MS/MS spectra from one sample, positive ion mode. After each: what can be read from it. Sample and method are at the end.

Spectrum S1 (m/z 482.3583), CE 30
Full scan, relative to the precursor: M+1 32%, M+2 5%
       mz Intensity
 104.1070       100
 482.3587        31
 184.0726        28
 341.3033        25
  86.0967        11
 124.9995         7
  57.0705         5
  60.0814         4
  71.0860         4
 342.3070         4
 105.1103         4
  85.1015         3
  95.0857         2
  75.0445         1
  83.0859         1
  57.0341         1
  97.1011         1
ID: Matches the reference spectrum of LPC O-16:0: C24H52NO6P, ion [M+H]+. The spectrum gives chain length, not branching or attachment site. (ether lysophosphatidylcholine). It comes off at 11.7 min.
Peak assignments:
57.0705 = C4H9+
60.0814 = C3H10N+
71.0860 = C5H11+
75.0445 = C3H7O2+
85.1015 = C6H13+
86.0967 = C5H12N+
104.1070 = C5H14NO+
124.9995 = C2H6O4P+
184.0726 = C5H15NO4P+
482.3587 = C24H53NO6P+ (precursor)

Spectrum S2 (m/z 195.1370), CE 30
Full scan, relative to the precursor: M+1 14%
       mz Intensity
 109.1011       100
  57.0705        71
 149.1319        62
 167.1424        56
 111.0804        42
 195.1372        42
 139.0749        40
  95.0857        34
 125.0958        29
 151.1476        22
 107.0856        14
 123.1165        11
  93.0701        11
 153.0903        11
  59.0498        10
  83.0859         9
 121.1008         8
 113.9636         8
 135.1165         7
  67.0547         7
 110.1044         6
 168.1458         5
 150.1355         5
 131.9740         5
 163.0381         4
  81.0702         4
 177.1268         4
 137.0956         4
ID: Ion formula C12H19O2+; adduct and structure open. Confidence 1.00. It comes off at 11.7 min.
Peak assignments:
57.0705 = C4H9+
59.0498 = C3H7O+
67.0547 = C5H7+
83.0859 = C6H11+
93.0701 = C7H9+
95.0857 = C7H11+
107.0856 = C8H11+ loss of C4H8O2
109.1011 = C8H13+ loss of C4H6O2
111.0804 = C7H11O+ loss of C5H8O
121.1008 = C9H13+ loss of C3H6O2
123.1165 = C9H15+ loss of C3H4O2
125.0958 = C8H13O+ loss of C4H6O
135.1165 = C10H15+ loss of C2H4O2
139.0749 = C8H11O2+ loss of C4H8
149.1319 = C11H17+ loss of CH2O2
151.1476 = C11H19+ loss of CO2
153.0903 = C9H13O2+ loss of C3H6
167.1424 = C11H19O+ loss of CO
195.1372 = C12H19O2+ (precursor)

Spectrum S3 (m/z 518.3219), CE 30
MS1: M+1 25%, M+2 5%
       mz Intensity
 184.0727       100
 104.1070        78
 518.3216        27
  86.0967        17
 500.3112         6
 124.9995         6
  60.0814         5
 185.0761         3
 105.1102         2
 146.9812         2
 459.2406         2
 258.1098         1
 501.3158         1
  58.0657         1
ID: lysophosphatidylcholine; LPC 18:3; C26H48NO7P; [M+H]+. It comes off at 11.7 min.
Peak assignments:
60.0814 = C3H10N+
86.0967 = C5H12N+
104.1070 = C5H14NO+
124.9995 = C2H6O4P+
184.0727 = C5H15NO4P+
518.3216 = C26H49NO7P+ (precursor)

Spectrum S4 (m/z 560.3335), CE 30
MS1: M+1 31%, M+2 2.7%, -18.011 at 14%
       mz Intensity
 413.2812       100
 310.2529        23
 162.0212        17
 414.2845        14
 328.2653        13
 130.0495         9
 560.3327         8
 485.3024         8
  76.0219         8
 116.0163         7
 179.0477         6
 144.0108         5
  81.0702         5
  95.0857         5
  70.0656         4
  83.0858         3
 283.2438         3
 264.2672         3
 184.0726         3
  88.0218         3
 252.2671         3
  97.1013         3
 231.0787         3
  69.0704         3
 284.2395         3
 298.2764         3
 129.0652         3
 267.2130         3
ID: Unassigned. It comes off at 11.8 min.

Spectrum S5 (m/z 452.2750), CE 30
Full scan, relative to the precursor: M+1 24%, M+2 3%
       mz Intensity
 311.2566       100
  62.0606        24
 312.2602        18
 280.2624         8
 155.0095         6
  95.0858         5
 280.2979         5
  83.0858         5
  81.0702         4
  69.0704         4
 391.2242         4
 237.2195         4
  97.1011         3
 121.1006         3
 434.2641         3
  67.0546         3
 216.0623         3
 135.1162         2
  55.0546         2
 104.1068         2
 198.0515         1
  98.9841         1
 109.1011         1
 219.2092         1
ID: lysophosphatidylethanolamine; LPE 16:1; C21H42NO7P; [M+H]+. The chain is known only by its carbons and double bonds. It comes off at 11.8 min.
Peak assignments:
62.0606 = C2H8NO+
81.0702 = C6H9+
83.0858 = C6H11+
95.0858 = C7H11+
155.0095 = C3H8O5P+
280.2624 = C18H34NO+

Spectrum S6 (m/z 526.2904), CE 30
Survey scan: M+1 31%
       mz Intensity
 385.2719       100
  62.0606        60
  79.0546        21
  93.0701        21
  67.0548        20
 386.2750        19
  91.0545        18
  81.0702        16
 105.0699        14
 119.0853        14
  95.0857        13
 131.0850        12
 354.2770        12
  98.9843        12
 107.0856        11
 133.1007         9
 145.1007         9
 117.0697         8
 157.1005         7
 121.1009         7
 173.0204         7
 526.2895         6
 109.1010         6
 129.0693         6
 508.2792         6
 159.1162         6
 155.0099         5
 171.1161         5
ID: lysophosphatidylethanolamine; LPE 22:6; C27H44NO7P; [M+H]+. It comes off at 11.9 min.
Peak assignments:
62.0606 = C2H8NO+
67.0548 = C5H7+
79.0546 = C6H7+
81.0702 = C6H9+
91.0545 = C7H7+
93.0701 = C7H9+
95.0857 = C7H11+
98.9843 = H4O4P+
105.0699 = C8H9+
107.0856 = C8H11+
109.1010 = C8H13+
117.0697 = C9H9+
119.0853 = C9H11+
121.1009 = C9H13+
129.0693 = C10H9+
131.0850 = C10H11+
133.1007 = C10H13+
145.1007 = C11H13+
155.0099 = C3H8O5P+
157.1005 = C12H13+
159.1162 = C12H15+
171.1161 = C13H15+
173.0204 = C3H10O6P+
526.2895 = C27H45NO7P+ (precursor)

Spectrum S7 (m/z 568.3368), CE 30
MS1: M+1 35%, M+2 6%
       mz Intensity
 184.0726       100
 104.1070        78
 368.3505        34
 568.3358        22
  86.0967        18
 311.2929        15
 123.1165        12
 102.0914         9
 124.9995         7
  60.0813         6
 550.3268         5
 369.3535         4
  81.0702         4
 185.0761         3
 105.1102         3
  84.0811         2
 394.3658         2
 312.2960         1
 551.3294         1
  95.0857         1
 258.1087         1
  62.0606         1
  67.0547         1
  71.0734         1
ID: LPC 22:6, C30H50NO7P, [M+H]+; lysophosphatidylcholine by its class-specific fragments. It comes off at 12.0 min.
Peak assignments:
60.0813 = C3H10N+
81.0702 = C6H9+
86.0967 = C5H12N+
102.0914 = C5H12NO+
104.1070 = C5H14NO+
123.1165 = C9H15+
124.9995 = C2H6O4P+
184.0726 = C5H15NO4P+
550.3268 = C30H49NO6P+ loss of H2O
568.3358 = C30H51NO7P+ (precursor)

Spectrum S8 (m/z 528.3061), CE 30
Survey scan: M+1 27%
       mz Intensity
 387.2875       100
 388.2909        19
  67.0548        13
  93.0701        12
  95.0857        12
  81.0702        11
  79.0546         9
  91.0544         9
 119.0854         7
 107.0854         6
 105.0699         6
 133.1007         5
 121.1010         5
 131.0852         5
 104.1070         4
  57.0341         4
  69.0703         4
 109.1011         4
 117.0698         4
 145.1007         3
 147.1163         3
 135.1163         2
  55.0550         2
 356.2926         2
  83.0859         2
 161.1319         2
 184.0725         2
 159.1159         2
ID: Level 3: LPE 22:5 | C27H46NO7P | [M+H]+. It comes off at 12.0 min.
Peak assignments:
67.0548 = C5H7+
79.0546 = C6H7+
81.0702 = C6H9+
91.0544 = C7H7+
93.0701 = C7H9+
95.0857 = C7H11+
105.0699 = C8H9+
107.0854 = C8H11+
119.0854 = C9H11+
121.1010 = C9H13+
131.0852 = C10H11+
133.1007 = C10H13+

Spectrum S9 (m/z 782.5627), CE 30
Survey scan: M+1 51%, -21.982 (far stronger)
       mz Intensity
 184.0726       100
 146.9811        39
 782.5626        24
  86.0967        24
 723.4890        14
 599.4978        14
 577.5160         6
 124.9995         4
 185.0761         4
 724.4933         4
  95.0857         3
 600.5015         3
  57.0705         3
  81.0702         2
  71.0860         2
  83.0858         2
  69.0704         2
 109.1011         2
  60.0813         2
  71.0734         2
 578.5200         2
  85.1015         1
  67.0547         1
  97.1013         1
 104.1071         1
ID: Ion formula C42H82NNaO8P+; adduct and structure open. Class: Glycerophospholipids. Confidence 0.95. It comes off at 12.1 min.
Peak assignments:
86.0967 = C5H12N+
146.9811 = C2H5NaO4P+
577.5160 = C35H70NaO4+
782.5626 = C42H82NNaO8P+ (precursor)

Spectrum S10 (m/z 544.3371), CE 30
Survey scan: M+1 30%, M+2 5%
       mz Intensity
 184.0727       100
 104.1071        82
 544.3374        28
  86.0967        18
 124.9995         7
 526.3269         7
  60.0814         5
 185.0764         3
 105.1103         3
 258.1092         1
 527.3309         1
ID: LPC 20:4, C28H50NO7P, [M+H]+; lysophosphatidylcholine by its class-specific fragments. It comes off at 12.1 min.
Peak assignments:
60.0814 = C3H10N+
86.0967 = C5H12N+
104.1071 = C5H14NO+
124.9995 = C2H6O4P+
184.0727 = C5H15NO4P+
526.3269 = C28H49NO6P+ loss of H2O
544.3374 = C28H51NO7P+ (precursor)

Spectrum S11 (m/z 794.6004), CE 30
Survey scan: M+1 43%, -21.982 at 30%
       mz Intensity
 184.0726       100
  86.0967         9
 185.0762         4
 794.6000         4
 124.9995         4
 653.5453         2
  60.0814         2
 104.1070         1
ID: Lipid: PC O-38:5 (C46H84NO7P, [M+H]+). Only the total of carbons and double bonds is known. It comes off at 12.2 min.
Peak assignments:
86.0967 = C5H12N+
184.0726 = C5H15NO4P+
794.6000 = C46H85NO7P+ (precursor)

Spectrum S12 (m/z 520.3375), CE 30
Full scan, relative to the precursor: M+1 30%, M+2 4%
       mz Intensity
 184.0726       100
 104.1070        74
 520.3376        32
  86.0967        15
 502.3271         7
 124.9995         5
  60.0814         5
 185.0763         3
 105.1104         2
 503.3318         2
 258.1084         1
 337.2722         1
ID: Lipid: LPC 18:2 (C26H50NO7P, [M+H]+). Double-bond position and branching are not determined. It comes off at 12.2 min.
Peak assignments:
60.0814 = C3H10N+
86.0967 = C5H12N+
104.1070 = C5H14NO+
124.9995 = C2H6O4P+
184.0726 = C5H15NO4P+
502.3271 = C26H49NO6P+ loss of H2O
520.3376 = C26H51NO7P+ (precursor)

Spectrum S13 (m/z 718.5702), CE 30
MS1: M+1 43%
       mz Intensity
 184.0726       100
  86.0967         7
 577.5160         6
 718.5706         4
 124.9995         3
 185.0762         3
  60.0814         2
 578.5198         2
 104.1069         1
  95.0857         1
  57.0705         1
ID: Level 3: PC O-32:1 | C40H80NO7P | [M+H]+. It comes off at 12.2 min.
Peak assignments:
86.0967 = C5H12N+
184.0726 = C5H15NO4P+
718.5706 = C40H81NO7P+ (precursor)

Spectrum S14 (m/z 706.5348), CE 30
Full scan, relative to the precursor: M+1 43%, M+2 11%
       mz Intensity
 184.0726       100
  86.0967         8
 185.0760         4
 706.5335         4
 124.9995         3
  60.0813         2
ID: phosphatidylcholine; PC 30:0; C38H76NO8P; [M+H]+. It comes off at 12.2 min.
Peak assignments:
86.0967 = C5H12N+
184.0726 = C5H15NO4P+
706.5335 = C38H77NO8P+ (precursor)

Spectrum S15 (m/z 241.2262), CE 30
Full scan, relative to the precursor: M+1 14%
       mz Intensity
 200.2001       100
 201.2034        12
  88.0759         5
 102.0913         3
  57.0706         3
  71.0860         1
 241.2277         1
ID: Ion formula C14H29N2O+; adduct and structure open. Confidence 0.95. It comes off at 12.2 min.
Peak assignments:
88.0759 = C4H10NO+
200.2001 = C12H26NO+ loss of C2H3N
241.2277 = C14H29N2O+ (precursor)

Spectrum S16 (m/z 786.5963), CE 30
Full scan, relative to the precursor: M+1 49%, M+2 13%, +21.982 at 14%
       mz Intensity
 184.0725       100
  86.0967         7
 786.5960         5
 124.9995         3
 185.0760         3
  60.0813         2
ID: PC 36:2, C44H84NO8P, [M+H]+; phosphatidylcholine by its class-specific fragments. It comes off at 12.2 min.
Peak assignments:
86.0967 = C5H12N+
184.0725 = C5H15NO4P+
786.5960 = C44H85NO8P+ (precursor)

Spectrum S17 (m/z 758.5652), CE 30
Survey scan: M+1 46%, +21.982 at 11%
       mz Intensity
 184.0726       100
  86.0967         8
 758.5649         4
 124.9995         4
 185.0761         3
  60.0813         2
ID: Level 3: PC 34:2 | C42H80NO8P | [M+H]+. It comes off at 12.2 min.
Peak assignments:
86.0967 = C5H12N+
184.0726 = C5H15NO4P+
758.5649 = C42H81NO8P+ (precursor)

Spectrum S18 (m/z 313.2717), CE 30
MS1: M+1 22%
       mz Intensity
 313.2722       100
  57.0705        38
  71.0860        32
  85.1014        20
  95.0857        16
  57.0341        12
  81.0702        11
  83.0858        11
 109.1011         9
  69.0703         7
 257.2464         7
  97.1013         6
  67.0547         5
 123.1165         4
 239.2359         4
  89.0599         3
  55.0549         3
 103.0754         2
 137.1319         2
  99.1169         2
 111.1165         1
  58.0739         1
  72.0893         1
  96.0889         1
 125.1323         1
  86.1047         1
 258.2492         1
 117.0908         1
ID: Ion formula C19H37O3+; adduct and structure open. Class: Glycerolipids. May be an in-source fragment. Confidence 1.00. It comes off at 12.2 min.
Peak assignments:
55.0549 = C4H7+
57.0341 = C3H5O+
57.0705 = C4H9+
67.0547 = C5H7+
69.0703 = C5H9+
71.0860 = C5H11+
81.0702 = C6H9+
83.0858 = C6H11+
85.1014 = C6H13+
95.0857 = C7H11+
97.1013 = C7H13+
103.0754 = C5H11O2+
109.1011 = C8H13+
123.1165 = C9H15+
137.1319 = C10H17+
239.2359 = C16H31O+ loss of C3H6O2
257.2464 = C16H33O2+ loss of C3H4O
313.2722 = C19H37O3+ (precursor)

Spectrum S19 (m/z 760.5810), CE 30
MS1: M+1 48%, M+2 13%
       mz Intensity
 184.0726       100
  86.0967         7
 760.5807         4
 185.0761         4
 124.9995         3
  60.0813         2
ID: PC 34:1, C42H82NO8P, [M+H]+; phosphatidylcholine by its class-specific fragments. It comes off at 12.2 min.
Peak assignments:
86.0967 = C5H12N+
184.0726 = C5H15NO4P+
760.5807 = C42H83NO8P+ (precursor)

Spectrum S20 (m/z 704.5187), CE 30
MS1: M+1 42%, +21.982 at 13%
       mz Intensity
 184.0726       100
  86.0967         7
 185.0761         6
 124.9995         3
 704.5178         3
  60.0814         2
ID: [M+H]+ of PC 30:1, C38H74NO8P (rule-based lipid annotation). It comes off at 12.2 min.
Peak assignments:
86.0967 = C5H12N+
184.0726 = C5H15NO4P+
704.5178 = C38H75NO8P+ (precursor)

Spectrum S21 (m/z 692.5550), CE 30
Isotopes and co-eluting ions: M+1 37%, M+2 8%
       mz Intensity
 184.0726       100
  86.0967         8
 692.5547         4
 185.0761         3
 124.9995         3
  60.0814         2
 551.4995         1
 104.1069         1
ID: Level 3: PC O-30:0 | C38H78NO7P | [M+H]+. Sum composition; the individual chains are not resolved. It comes off at 12.2 min.
Peak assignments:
86.0967 = C5H12N+
184.0726 = C5H15NO4P+
692.5547 = C38H79NO7P+ (precursor)

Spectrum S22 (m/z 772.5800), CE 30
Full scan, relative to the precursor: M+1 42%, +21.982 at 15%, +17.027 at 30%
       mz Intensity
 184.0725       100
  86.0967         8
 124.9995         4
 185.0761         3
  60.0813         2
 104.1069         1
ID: Ion formula C43H83NO8P+; adduct and structure open. Class: Glycerophospholipids. Confidence 1.00. It comes off at 12.2 min.
Peak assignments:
86.0967 = C5H12N+
184.0725 = C5H15NO4P+

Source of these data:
Species: Homo sapiens
Method: positive mode, HSS T3 reversed phase
Treatment: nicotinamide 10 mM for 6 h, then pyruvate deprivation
Material: colorectal cancer cells
Time: 72 h pyruvate deprivation
Strain: RKO
Sample: sample source: cell
Project: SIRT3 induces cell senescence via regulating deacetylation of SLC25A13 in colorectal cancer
